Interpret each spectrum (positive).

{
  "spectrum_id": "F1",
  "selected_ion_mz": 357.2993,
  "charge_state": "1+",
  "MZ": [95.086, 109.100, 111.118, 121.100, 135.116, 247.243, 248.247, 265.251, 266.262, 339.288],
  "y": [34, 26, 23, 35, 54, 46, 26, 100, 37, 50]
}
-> Ion C21H41O4+, likely [M+H]+ of C21H40O4; structure open. Likely class: Glycerolipids. Observed at 7.3 min.
Fragment ions: 95.086 = C7H11+ | 121.100 = C9H13+ | 135.116 = C10H15+ | 247.243 = C18H31+ (C3H10O4 lost) | 265.251 = C18H33O+ (C3H8O3 lost) | 339.288 = C21H39O3+ (H2O lost)

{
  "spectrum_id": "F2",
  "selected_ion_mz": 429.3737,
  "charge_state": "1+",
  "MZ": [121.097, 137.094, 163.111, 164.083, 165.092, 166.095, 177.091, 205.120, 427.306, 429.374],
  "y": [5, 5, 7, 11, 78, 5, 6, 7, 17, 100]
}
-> Composition C29H49O2+; not identified further. Observed at 9.7 min.
Fragment ions: 163.111 = C11H15O+ | 164.083 = C10H12O2+• | 165.092 = C10H13O2+ | 177.091 = C11H13O2+ | 429.374 = C29H49O2+ precursor

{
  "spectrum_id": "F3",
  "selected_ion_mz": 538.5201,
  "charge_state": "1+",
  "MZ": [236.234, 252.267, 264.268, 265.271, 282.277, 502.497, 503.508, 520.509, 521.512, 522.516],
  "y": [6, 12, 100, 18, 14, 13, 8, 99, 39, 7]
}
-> ceramide; Cer 18:1;O2/16:0; C34H67NO3; [M+H]+. Double-bond positions are not determined. Observed at 9.9 min.
Fragment ions: 252.267 = C17H34N+ | 264.268 = C18H34N+ | 282.277 = C18H36NO+ | 502.497 = C34H64NO+ (2 H2O lost) | 520.509 = C34H66NO2+ (H2O lost)

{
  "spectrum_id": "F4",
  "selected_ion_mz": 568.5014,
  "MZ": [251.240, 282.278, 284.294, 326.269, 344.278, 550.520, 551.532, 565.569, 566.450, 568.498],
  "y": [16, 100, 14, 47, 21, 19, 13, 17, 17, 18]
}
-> Not annotated. Observed at 9.7 min.

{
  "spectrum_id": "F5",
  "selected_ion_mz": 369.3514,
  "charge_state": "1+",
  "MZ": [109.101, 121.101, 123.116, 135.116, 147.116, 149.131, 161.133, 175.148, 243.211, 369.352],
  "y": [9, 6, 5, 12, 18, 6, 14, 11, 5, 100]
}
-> Composition C27H45+; not identified further. Likely class: Steroids and steroid derivatives. May be an in-source fragment. Observed at 9.6 min.
Fragment ions: 109.101 = C8H13+ | 121.101 = C9H13+ | 123.116 = C9H15+ | 135.116 = C10H15+ | 147.116 = C11H15+ | 149.131 = C11H17+ | 175.148 = C13H19+ (C14H26 lost) | 243.211 = C18H27+ (C9H18 lost) | 369.352 = C27H45+ precursor

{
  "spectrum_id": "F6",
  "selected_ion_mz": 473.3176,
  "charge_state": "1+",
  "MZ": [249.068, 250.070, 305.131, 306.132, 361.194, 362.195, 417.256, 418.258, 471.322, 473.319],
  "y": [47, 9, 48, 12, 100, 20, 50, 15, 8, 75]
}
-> Ion C29H46O3P+, likely [M+H]+ of C29H45O3P; structure open. Likely class: Benzene and substituted derivatives. Observed at 8.4 min.
Chance of each structure for C29H45O3P [M+H]+: CC(C)(C)c1ccc(OP(C)(=O)Oc2ccc(C(C)(C)C)cc2C(C)(C)C)c(C(C)(C)C)c1 (0.25) | bis(2,4-ditert-butylphenyl) methyl phosphite, COP(Oc1ccc(C(C)(C)C)cc1C(C)(C)C)Oc1ccc(C(C)(C)C)cc1C(C)(C)C (0.14) | Cc1cc(C(C)(C)C)c(OP(O)Oc2ccc(C(C)(C)C)cc2C(C)(C)C)c(C(C)(C)C)c1 (0.11) | none of these (0.50)
Fragment ions: 249.068 = C13H14O3P+ | 305.131 = C17H22O3P+ (C12H24 lost) | 361.194 = C21H30O3P+ (C8H16 lost) | 417.256 = C25H38O3P+ (C4H8 lost) | 473.319 = C29H46O3P+ precursor

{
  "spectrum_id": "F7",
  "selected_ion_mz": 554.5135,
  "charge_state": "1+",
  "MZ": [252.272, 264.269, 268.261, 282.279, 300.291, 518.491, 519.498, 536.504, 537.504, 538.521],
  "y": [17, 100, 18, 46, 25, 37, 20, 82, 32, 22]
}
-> Ion C34H68NO4+, likely [M+H]+ of C34H67NO4; structure open. Likely class: Organooxygen compounds. Observed at 9.5 min.
Fragment ions: 264.269 = C18H34N+ | 282.279 = C18H36NO+ | 300.291 = C18H38NO2+ | 518.491 = C34H64NO2+ (2 H2O lost) | 536.504 = C34H66NO3+ (H2O lost)

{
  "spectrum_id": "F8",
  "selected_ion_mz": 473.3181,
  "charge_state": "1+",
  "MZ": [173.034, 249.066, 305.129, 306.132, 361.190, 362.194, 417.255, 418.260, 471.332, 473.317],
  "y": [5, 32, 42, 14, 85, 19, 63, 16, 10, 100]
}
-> Ion C29H46O3P+, likely [M+H]+ of C29H45O3P; structure open. Likely class: Benzene and substituted derivatives. Observed at 8.4 min.
Chance of each structure for C29H45O3P [M+H]+: CC(C)(C)c1ccc(OP(C)(=O)Oc2ccc(C(C)(C)C)cc2C(C)(C)C)c(C(C)(C)C)c1 (0.25) | bis(2,4-ditert-butylphenyl) methyl phosphite, COP(Oc1ccc(C(C)(C)C)cc1C(C)(C)C)Oc1ccc(C(C)(C)C)cc1C(C)(C)C (0.14) | Cc1cc(C(C)(C)C)c(OP(O)Oc2ccc(C(C)(C)C)cc2C(C)(C)C)c(C(C)(C)C)c1 (0.11) | none of these (0.50)
Fragment ions: 249.066 = C13H14O3P+ | 305.129 = C17H22O3P+ (C12H24 lost) | 361.190 = C21H30O3P+ (C8H16 lost) | 417.255 = C25H38O3P+ (C4H8 lost) | 473.317 = C29H46O3P+ precursor

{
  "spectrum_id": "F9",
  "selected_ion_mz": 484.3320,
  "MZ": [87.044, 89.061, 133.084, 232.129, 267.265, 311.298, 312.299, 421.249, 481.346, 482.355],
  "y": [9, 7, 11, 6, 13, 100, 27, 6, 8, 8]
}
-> Unassigned. Observed at 7.9 min.

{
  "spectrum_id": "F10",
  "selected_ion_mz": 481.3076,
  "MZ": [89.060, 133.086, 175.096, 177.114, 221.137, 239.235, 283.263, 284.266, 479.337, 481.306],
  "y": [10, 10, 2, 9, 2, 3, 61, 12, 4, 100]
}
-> Unknown. Observed at 7.4 min.

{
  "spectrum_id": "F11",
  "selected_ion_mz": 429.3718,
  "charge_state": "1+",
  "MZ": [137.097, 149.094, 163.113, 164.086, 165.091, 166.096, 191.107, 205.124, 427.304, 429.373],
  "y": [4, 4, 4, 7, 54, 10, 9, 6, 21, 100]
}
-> Composition C29H49O2+; not identified further. Observed at 9.7 min.
Fragment ions: 165.091 = C10H13O2+ | 191.107 = C12H15O2+ | 429.373 = C29H49O2+ precursor

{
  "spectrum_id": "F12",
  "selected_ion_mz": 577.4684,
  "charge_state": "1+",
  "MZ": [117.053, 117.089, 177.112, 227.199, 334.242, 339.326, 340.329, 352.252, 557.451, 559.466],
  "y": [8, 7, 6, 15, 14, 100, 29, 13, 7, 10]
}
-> Ion C32H65O8+, likely [M+H]+ of C32H64O8; structure open. Observed at 8.7 min.
Chance of each structure for C32H64O8 [M+H]+: CCCCCCCCCCCCCCCCCC(=O)OCCCCOCCOCCOCCOCCOCCO (0.19) | CCCCCCCCCCCCCCCCCCCC(=O)OCCOCCOCCOCCOCCOCCO (in silico) (0.13) | CCCCCCCCC=CCCCCCCCCOCCOCCOCCOCCOCCOCCOCCO (0.03) | none of these (0.65)
Fragment ions: 227.199 = C14H27O2+ | 339.326 = C22H43O2+

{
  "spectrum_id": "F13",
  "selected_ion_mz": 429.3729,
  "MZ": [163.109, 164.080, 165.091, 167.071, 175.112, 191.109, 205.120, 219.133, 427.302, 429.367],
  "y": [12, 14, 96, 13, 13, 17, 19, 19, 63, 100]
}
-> No annotation. Observed at 9.7 min.

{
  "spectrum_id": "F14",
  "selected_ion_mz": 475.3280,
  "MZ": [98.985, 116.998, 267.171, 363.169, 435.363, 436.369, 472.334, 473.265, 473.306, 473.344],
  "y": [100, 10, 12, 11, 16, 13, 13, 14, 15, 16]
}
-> No confident match or formula. Observed at 9.6 min.

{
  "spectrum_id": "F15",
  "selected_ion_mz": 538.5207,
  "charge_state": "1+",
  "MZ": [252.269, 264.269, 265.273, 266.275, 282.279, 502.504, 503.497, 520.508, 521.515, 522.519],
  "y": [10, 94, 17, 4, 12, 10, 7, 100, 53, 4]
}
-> Level 3: Cer 18:1;O2/16:0 | C34H67NO3 | [M+H]+. Observed at 9.9 min.
Fragment ions: 252.269 = C17H34N+ | 264.269 = C18H34N+ | 282.279 = C18H36NO+ | 520.508 = C34H66NO2+ (H2O lost)

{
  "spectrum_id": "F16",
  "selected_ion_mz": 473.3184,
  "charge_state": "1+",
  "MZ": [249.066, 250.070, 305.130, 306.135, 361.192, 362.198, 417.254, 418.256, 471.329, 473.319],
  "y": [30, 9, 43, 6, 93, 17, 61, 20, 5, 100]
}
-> Ion C29H46O3P+, likely [M+H]+ of C29H45O3P; structure open. Likely class: Benzene and substituted derivatives. Observed at 8.4 min.
Chance of each structure for C29H45O3P [M+H]+: CC(C)(C)c1ccc(OP(C)(=O)Oc2ccc(C(C)(C)C)cc2C(C)(C)C)c(C(C)(C)C)c1 (0.25) | bis(2,4-ditert-butylphenyl) methyl phosphite, COP(Oc1ccc(C(C)(C)C)cc1C(C)(C)C)Oc1ccc(C(C)(C)C)cc1C(C)(C)C (0.14) | Cc1cc(C(C)(C)C)c(OP(O)Oc2ccc(C(C)(C)C)cc2C(C)(C)C)c(C(C)(C)C)c1 (0.11) | none of these (0.50)
Fragment ions: 249.066 = C13H14O3P+ | 305.130 = C17H22O3P+ (C12H24 lost) | 361.192 = C21H30O3P+ (C8H16 lost) | 417.254 = C25H38O3P+ (C4H8 lost) | 473.319 = C29H46O3P+ precursor

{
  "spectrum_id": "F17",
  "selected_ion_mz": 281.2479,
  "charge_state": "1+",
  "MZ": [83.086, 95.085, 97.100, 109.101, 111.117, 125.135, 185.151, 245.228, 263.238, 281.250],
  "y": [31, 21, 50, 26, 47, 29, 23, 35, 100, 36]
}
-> Composition C18H33O2+; not identified further. Likely class: Fatty Acyls. Observed at 7.3 min.
Fragment ions: 83.086 = C6H11+ (C12H22O2 lost) | 95.085 = C7H11+ (C11H22O2 lost) | 97.100 = C7H13+ (C11H20O2 lost) | 109.101 = C8H13+ (C10H20O2 lost) | 111.117 = C8H15+ (C10H18O2 lost) | 263.238 = C18H31O+ (H2O lost) | 281.250 = C18H33O2+ precursor

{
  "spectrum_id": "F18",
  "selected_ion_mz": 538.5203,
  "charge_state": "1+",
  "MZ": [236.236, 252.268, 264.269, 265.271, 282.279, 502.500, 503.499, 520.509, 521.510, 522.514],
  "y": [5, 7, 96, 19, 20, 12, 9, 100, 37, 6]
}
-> Fragments are those of a ceramide. Mass fits Cer 18:1;O2/16:0, C34H67NO3, as [M+H]+. Double-bond positions are not determined. Observed at 9.9 min.
Fragment ions: 236.236 = C16H30N+ | 252.268 = C17H34N+ | 264.269 = C18H34N+ | 282.279 = C18H36NO+ | 502.500 = C34H64NO+ (2 H2O lost) | 520.509 = C34H66NO2+ (H2O lost)

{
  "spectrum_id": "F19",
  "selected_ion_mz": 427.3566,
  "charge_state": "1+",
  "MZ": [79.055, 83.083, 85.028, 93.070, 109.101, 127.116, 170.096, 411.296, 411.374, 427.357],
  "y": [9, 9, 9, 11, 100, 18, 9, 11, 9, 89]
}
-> Composition C29H47O2+; not identified further. Observed at 8.4 min.
Chance of each structure for C29H46O2 [M+H]+: CC(C)C(=O)CCC(C)C1CC=C2C3=C(CCC21C)C1(C)CCC(O)C(C)(C)C1CC3 (0.06) | CC(C)CC(=O)CC(C)C1CCC2C3CC=C4C(C)(CCC(O)C45CC5)C3CCC12C (0.05) | CC(C)C(=O)CCC(C)C1CCC2(C)C3=C(CCC12C)C1(C)CCC(=O)C(C)C1CC3 (0.04) | none of these (0.85)
Fragment ions: 79.055 = C6H7+ | 85.028 = C4H5O2+ | 93.070 = C7H9+ | 109.101 = C8H13+ | 427.357 = C29H47O2+ precursor

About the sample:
Organism: Homo sapiens
MS platform: maXis
Study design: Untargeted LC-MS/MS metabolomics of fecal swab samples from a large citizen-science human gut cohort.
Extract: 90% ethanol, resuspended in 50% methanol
Material: feces
Title: AmericanGut3K dataset
Keywords: Fecal
Accession: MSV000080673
